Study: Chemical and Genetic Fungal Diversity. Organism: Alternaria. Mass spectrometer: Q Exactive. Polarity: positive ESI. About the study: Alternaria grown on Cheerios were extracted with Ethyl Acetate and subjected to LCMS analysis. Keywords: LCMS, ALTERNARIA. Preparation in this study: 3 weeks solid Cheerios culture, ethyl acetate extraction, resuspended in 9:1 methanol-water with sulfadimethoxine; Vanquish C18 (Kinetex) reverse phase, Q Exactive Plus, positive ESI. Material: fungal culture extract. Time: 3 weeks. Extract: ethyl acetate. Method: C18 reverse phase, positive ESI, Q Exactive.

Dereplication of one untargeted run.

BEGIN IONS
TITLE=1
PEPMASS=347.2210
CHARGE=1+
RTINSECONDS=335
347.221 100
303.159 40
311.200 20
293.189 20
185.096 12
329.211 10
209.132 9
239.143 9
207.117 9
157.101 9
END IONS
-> Ion formula C21H31O4+; adduct and structure open.
Assigned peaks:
  157.101 = C12H13+
  185.096 = C13H13O+
  293.189 = C21H25O+ (loss of 3 H2O)
  303.159 = C18H23O4+ (loss of C3H8)
  311.200 = C21H27O2+ (loss of 2 H2O)
  329.211 = C21H29O3+ (loss of H2O)
  347.221 = C21H31O4+ (precursor)

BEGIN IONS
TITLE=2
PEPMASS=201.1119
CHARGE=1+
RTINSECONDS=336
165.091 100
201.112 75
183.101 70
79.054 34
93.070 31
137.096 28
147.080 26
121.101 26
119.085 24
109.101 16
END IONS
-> Likely formula C10H16O4 ([M+H]+, ion C10H17O4+).
Assigned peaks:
  79.054 = C6H7+
  93.070 = C7H9+
  109.101 = C8H13+ (loss of C2H4O4)
  119.085 = C9H11+ (loss of CH6O4)
  137.096 = C9H13O+ (loss of CH2O2 + H2O)
  147.080 = C10H11O+ (loss of 3 H2O)
  165.091 = C10H13O2+ (loss of 2 H2O)
  183.101 = C10H15O3+ (loss of H2O)
  201.112 = C10H17O4+ (precursor)

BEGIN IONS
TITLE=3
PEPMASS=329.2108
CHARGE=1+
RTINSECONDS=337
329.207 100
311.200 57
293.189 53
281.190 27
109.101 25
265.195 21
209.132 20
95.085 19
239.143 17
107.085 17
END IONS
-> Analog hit: 5,9-dimethyltetracyclo[11.2.1.0,.0,]hexadecane-5,14-dicarboxylic acid | CC1(C(=O)O)CCCC2(C)C3CCC4CC3(CCC12)CC4C(=O)O | [M+H-H2O]+ | delta +12.0000 | +C. That gives C21H29O3+. The scaffold is a hypothesis.
Assigned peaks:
  95.085 = C7H11+
  107.085 = C8H11+
  209.132 = C16H17+
  265.195 = C20H25+ (loss of CH2O2 + H2O)
  281.190 = C20H25O+ (loss of CH4O2)
  293.189 = C21H25O+ (loss of 2 H2O)
  311.200 = C21H27O2+ (loss of H2O)
  329.207 = C21H29O3+ (precursor)

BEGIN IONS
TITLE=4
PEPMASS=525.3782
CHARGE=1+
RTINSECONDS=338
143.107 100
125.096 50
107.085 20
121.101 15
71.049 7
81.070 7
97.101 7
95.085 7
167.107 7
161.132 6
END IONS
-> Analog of Cycloastragenol (CC(C)(O)C1CCC(C)(C2C(O)CC3(C)C4CC(O)C5C(C)(C)C(O)CCC56CC46CCC23C)O1); mass difference +34.0055, +H2O2. Formula C30H52O7, [M+H]+. Likely change: two hydroxyls across a double bond. Treat the relationship as a lead only.
Assigned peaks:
  71.049 = C4H7O+
  81.070 = C6H9+
  95.085 = C7H11+
  97.101 = C7H13+
  107.085 = C8H11+
  125.096 = C8H13O+
  143.107 = C8H15O2+
  167.107 = C10H15O2+

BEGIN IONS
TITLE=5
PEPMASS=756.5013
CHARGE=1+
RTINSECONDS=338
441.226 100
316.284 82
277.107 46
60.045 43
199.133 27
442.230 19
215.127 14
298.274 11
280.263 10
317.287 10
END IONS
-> No annotation.

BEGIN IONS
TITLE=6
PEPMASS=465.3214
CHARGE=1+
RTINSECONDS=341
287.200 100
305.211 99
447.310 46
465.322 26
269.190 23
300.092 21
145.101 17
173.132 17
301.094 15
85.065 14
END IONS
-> Likely formula C27H44O6 ([M+H]+, ion C27H45O6+).
Assigned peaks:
  85.065 = C5H9O+
  145.101 = C11H13+
  173.132 = C13H17+
  287.200 = C19H27O2+
  305.211 = C19H29O3+
  447.310 = C27H43O5+ (loss of H2O)
  465.322 = C27H45O6+ (precursor)

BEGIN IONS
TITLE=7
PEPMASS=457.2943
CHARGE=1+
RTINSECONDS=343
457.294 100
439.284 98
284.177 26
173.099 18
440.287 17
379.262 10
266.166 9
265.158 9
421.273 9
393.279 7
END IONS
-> Ion formula C28H41O5+; adduct and structure open.
Assigned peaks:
  265.158 = C19H21O+
  284.177 = C19H24O2+•
  379.262 = C26H35O2+ (loss of C2H6O3)
  393.279 = C27H37O2+ (loss of CH2O2 + H2O)
  421.273 = C28H37O3+ (loss of 2 H2O)
  439.284 = C28H39O4+ (loss of H2O)
  457.294 = C28H41O5+ (precursor)

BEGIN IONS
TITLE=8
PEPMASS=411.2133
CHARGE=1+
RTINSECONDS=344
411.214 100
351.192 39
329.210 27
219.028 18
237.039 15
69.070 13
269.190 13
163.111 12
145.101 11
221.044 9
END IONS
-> Likely formula C23H32O5 ([M+Na]+, ion C23H32NaO5+).
Assigned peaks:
  69.070 = C5H9+
  145.101 = C11H13+
  163.111 = C11H15O+
  219.028 = C11H7O5+
  221.044 = C11H9O5+
  269.190 = C19H25O+
  329.210 = C21H29O3+ (loss of C2H3NaO2)
  351.192 = C21H28NaO3+ (loss of C2H4O2)
  411.214 = C23H32NaO5+ (precursor)

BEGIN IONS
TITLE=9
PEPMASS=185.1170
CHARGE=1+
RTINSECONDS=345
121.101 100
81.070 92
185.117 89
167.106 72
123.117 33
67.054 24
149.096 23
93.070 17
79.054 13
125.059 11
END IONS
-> Likely formula C10H16O3 ([M+H]+, ion C10H17O3+).
Assigned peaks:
  67.054 = C5H7+
  79.054 = C6H7+
  81.070 = C6H9+
  93.070 = C7H9+ (loss of C3H8O3)
  123.117 = C9H15+ (loss of CH2O3)
  125.059 = C7H9O2+ (loss of C3H8O)
  149.096 = C10H13O+ (loss of 2 H2O)
  167.106 = C10H15O2+ (loss of H2O)
  185.117 = C10H17O3+ (precursor)

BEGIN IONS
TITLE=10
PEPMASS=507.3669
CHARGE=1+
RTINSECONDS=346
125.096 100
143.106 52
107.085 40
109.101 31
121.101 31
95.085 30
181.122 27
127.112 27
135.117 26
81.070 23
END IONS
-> Ion formula C30H51O6+; adduct and structure open.
Assigned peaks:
  81.070 = C6H9+
  95.085 = C7H11+
  107.085 = C8H11+
  109.101 = C8H13+
  125.096 = C8H13O+
  127.112 = C8H15O+
  135.117 = C10H15+
  143.106 = C8H15O2+
  181.122 = C11H17O2+

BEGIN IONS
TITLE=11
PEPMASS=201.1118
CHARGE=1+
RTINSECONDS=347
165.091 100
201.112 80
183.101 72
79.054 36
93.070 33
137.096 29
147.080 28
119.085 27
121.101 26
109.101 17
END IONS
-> Likely formula C10H16O4 ([M+H]+, ion C10H17O4+).
Assigned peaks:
  79.054 = C6H7+
  93.070 = C7H9+
  109.101 = C8H13+ (loss of C2H4O4)
  119.085 = C9H11+ (loss of CH6O4)
  137.096 = C9H13O+ (loss of CH2O2 + H2O)
  147.080 = C10H11O+ (loss of 3 H2O)
  165.091 = C10H13O2+ (loss of 2 H2O)
  183.101 = C10H15O3+ (loss of H2O)
  201.112 = C10H17O4+ (precursor)

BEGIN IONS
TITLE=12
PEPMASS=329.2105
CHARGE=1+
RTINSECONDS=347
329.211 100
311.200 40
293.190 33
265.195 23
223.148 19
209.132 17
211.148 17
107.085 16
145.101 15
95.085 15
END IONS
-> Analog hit: 5,9-dimethyltetracyclo[11.2.1.0,.0,]hexadecane-5,14-dicarboxylic acid | CC1(C(=O)O)CCCC2(C)C3CCC4CC3(CCC12)CC4C(=O)O | [M+H-H2O]+ | delta +12.0000 | +C. Ion formula C21H29O3+. Treat the relationship as a lead only. Co-elutes with 8, which gives this ion as a fragment: possibly formed in the source.
Assigned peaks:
  95.085 = C7H11+
  107.085 = C8H11+
  145.101 = C11H13+
  209.132 = C16H17+
  211.148 = C16H19+
  223.148 = C17H19+
  265.195 = C20H25+ (loss of CH2O2 + H2O)
  293.190 = C21H25O+ (loss of 2 H2O)
  311.200 = C21H27O2+ (loss of H2O)
  329.211 = C21H29O3+ (precursor)

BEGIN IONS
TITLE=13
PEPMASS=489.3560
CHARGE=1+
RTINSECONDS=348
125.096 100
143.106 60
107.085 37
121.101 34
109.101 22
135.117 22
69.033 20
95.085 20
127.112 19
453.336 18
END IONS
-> Ion formula C30H49O5+; adduct and structure open.
Assigned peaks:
  69.033 = C4H5O+
  95.085 = C7H11+
  107.085 = C8H11+
  109.101 = C8H13+
  125.096 = C8H13O+
  127.112 = C8H15O+
  135.117 = C10H15+
  143.106 = C8H15O2+
  453.336 = C30H45O3+ (loss of 2 H2O)

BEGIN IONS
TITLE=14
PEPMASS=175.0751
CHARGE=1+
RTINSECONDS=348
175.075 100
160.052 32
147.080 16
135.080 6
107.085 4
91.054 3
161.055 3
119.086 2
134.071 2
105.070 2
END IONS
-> Ion formula C11H11O2+; adduct and structure open.
Assigned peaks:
  91.054 = C7H7+ (loss of C4H4O2)
  105.070 = C8H9+ (loss of C3H2O2)
  119.086 = C9H11+ (loss of C2O2)
  147.080 = C10H11O+ (loss of CO)
  160.052 = C10H8O2+•
  175.075 = C11H11O2+ (precursor)

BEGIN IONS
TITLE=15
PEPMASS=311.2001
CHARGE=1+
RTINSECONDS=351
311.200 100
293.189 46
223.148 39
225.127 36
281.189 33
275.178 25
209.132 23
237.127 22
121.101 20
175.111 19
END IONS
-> Ion formula C21H27O2+; adduct and structure open.
Assigned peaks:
  175.111 = C12H15O+
  209.132 = C16H17+
  223.148 = C17H19+ (loss of C4H8O2)
  225.127 = C16H17O+ (loss of C5H10O)
  237.127 = C17H17O+ (loss of C4H10O)
  281.189 = C20H25O+ (loss of CH2O)
  293.189 = C21H25O+ (loss of H2O)
  311.200 = C21H27O2+ (precursor)

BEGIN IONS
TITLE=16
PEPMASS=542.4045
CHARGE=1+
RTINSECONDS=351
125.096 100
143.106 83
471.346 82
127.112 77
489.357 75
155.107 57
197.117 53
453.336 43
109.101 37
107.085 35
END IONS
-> Likely formula C30H52O7 ([M+NH4]+, ion C30H56NO7+).
Candidates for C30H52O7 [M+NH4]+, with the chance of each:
  Pseudodehydrothyrsiferol, C=C(CCC(O)C1(C)CCC(C(C)(C)O)O1)C1CCC2OC(C3(C)CCC(C(C)(C)O)O3)CCC2(C)O1 (0.21)
  CC(CO)C1CCC(C)(C2CCC(C)(C3CCC(C4(C)CCC(C5(C)CCC(C(C)(C)O)O5)O4)O3)O2)O1 (0.07)
  none of these (0.72)
Assigned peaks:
  107.085 = C8H11+
  109.101 = C8H13+
  125.096 = C8H13O+
  127.112 = C8H15O+
  143.106 = C8H15O2+
  155.107 = C9H15O2+
  197.117 = C11H17O3+
  453.336 = C30H45O3+ (loss of H11NO4)
  471.346 = C30H47O4+ (loss of H9NO3)
  489.357 = C30H49O5+ (loss of 2 H2O + NH3)

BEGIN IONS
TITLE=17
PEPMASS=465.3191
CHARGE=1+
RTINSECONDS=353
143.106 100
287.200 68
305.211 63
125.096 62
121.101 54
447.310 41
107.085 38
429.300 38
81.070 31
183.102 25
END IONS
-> Ion formula C27H45O6+; adduct and structure open. Another ion of the same compound would help confirm this.
Assigned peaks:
  81.070 = C6H9+
  107.085 = C8H11+
  125.096 = C8H13O+
  143.106 = C8H15O2+
  183.102 = C10H15O3+
  287.200 = C19H27O2+
  305.211 = C19H29O3+
  429.300 = C27H41O4+ (loss of 2 H2O)
  447.310 = C27H43O5+ (loss of H2O)

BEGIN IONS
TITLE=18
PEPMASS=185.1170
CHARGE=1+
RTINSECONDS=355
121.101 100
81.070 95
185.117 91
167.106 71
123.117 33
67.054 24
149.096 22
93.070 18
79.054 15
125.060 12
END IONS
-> Likely formula C10H16O3 ([M+H]+, ion C10H17O3+).
Assigned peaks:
  67.054 = C5H7+
  79.054 = C6H7+
  81.070 = C6H9+
  93.070 = C7H9+ (loss of C3H8O3)
  123.117 = C9H15+ (loss of CH2O3)
  125.060 = C7H9O2+ (loss of C3H8O)
  149.096 = C10H13O+ (loss of 2 H2O)
  167.106 = C10H15O2+ (loss of H2O)
  185.117 = C10H17O3+ (precursor)

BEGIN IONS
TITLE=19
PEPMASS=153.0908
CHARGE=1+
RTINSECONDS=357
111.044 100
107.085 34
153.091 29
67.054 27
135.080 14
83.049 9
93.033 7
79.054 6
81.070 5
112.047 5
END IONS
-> Ion formula C9H13O2+; adduct and structure open.
Assigned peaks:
  67.054 = C5H7+ (loss of C4H6O2)
  79.054 = C6H7+ (loss of C3H6O2)
  81.070 = C6H9+ (loss of C3H4O2)
  83.049 = C5H7O+ (loss of C4H6O)
  93.033 = C6H5O+ (loss of C3H8O)
  107.085 = C8H11+ (loss of CH2O2)
  111.044 = C6H7O2+ (loss of C3H6)
  135.080 = C9H11O+ (loss of H2O)
  153.091 = C9H13O2+ (precursor)

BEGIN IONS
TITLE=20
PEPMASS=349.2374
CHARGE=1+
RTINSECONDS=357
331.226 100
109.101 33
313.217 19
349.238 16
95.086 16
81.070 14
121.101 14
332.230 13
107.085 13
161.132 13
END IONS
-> Likely formula C21H32O4 ([M+H]+, ion C21H33O4+).
Assigned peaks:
  81.070 = C6H9+
  95.086 = C7H11+
  107.085 = C8H11+
  109.101 = C8H13+
  161.132 = C12H17+
  313.217 = C21H29O2+ (loss of 2 H2O)
  331.226 = C21H31O3+ (loss of H2O)
  349.238 = C21H33O4+ (precursor)
